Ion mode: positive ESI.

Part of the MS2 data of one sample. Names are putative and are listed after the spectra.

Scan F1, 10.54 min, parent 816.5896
(184.073 100%)(C5H15NO4P+) (816.587 9%)(C48H83NO7P+ precursor) (86.096 6%)(C5H12N+) (103.058 3%)
Scan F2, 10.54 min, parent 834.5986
(184.073 100%)(C5H15NO4P+) (86.096 7%)(C5H12N+) (834.599 6%)(C48H85NO8P+ precursor)
Scan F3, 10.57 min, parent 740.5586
(184.073 100%)(C5H15NO4P+) (86.097 8%)(C5H12N+) (703.257 6%) (736.322 6%) (415.293 5%)
(157.901 5%) (182.226 5%)
Scan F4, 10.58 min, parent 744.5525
(184.073 100%)(C5H15NO4P+) (744.549 9%)(C41H79NO8P+ precursor) (86.096 5%)(C5H12N+)
Scan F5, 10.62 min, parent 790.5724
(184.073 100%)(C5H15NO4P+) (790.571 7%)(C46H81NO7P+ precursor) (86.096 5%)(C5H12N+)
Scan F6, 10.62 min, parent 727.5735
(184.073 100%)(C5H15NO4P+) (86.097 5%)(C5H12N+) (125.000 3%)
Scan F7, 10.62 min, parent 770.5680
(184.073 100%)(C5H15NO4P+) (770.576 6%)(C43H81NO8P+ precursor) (86.096 3%)
Scan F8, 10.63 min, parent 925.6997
(184.073 100%)(C5H15NO4P+) (808.584 13%)(C46H83NO8P+)
Scan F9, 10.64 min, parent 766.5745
(184.073 100%)(C5H15NO4P+) (766.573 6%)(C44H81NO7P+ precursor) (86.097 5%)(C5H12N+)
Scan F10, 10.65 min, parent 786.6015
(184.073 100%)(C5H15NO4P+) (86.096 5%)(C5H12N+) (786.599 4%)(C44H85NO8P+ precursor)
Scan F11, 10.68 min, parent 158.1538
(158.154 100%)(C9H20NO+ precursor) (102.091 13%)(C5H12NO+ (C4H8 lost)) (116.107 6%)(C6H14NO+ (C3H6 lost)) (57.070 3%)(C4H9+) (74.060 2%)(C3H8NO+ (C6H12 lost))
(101.128 2%) (149.007 2%) (145.156 2%)
Scan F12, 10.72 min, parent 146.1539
(146.154 100%)(C8H20NO+ precursor) (104.107 28%)(C5H14NO+ (C3H6 lost)) (86.096 23%)(C5H12N+ (C3H8O lost)) (100.112 15%)(C6H14N+ (C2H6O lost)) (58.065 12%)(C3H8N+ (C5H12O lost))
(90.091 2%)(C4H12NO+ (C4H8 lost)) (62.060 2%)(C2H8NO+ (C6H12 lost)) (114.128 1%)(C7H16N+ (CH4O lost)) (72.081 1%)(C4H10N+ (C4H10O lost)) (129.151 1%)

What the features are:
F1 (816.5896): ether phosphatidylcholine; PC O-40:8; C48H82NO7P; [M+H]+. Sum composition; the individual chains are not resolved.
F2 (834.5986): Lipid PC 40:6 (C48H84NO8P, [M+H]+); chains and positions are not fixed. Estimated probability 0.98.
F3 (740.5586): Lipid: PC O-34:4 (C42H78NO7P, [M+H]+). Only the total of carbons and double bonds is known.
F4 (744.5525): Ion C41H79NO8P+, likely [M+H]+ of C41H78NO8P; structure open. Class: Glycerophospholipids. Estimated probability 1.00.
F5 (790.5724): ether phosphatidylcholine; PC O-38:7; C46H80NO7P; [M+H]+.
F6 (727.5735): sphingomyelin; SM 36:3;O2; C41H79N2O6P; [M+H]+. Sum composition; the individual chains are not resolved.
F7 (770.5680): Ion formula C43H81NO8P+; adduct and structure open. Class: Glycerophospholipids. Estimated probability 0.99.
F8 (925.6997): Lipid PC 44:5;O (C52H94NO9P, [M+NH4]+); chains and positions are not fixed. Estimated probability 0.95.
F9 (766.5745): ether phosphatidylcholine; PC O-36:5; C44H80NO7P; [M+H]+. Only the total of carbons and double bonds is known.
F10 (786.6015): [M+H]+ of PC 36:2, C44H84NO8P (rule-based lipid annotation).
F11 (158.1538): Ion C9H20NO+, likely [M+H]+ of C9H19NO; structure open. Estimated probability 0.92.
F12 (146.1539): Ion C8H20NO+, likely [M+H]+ of C8H19NO; structure open. Class: Organonitrogen compounds. Estimated probability 0.90.
Chance of each structure for C8H19NO [M+H]+: N-ethyl-N-propylpropan-1-amine oxide, CCC[N+]([O-])(CC)CCC (0.31); CCCC[N+](C)([O-])CCC (in silico) (0.06); none of these (0.63)
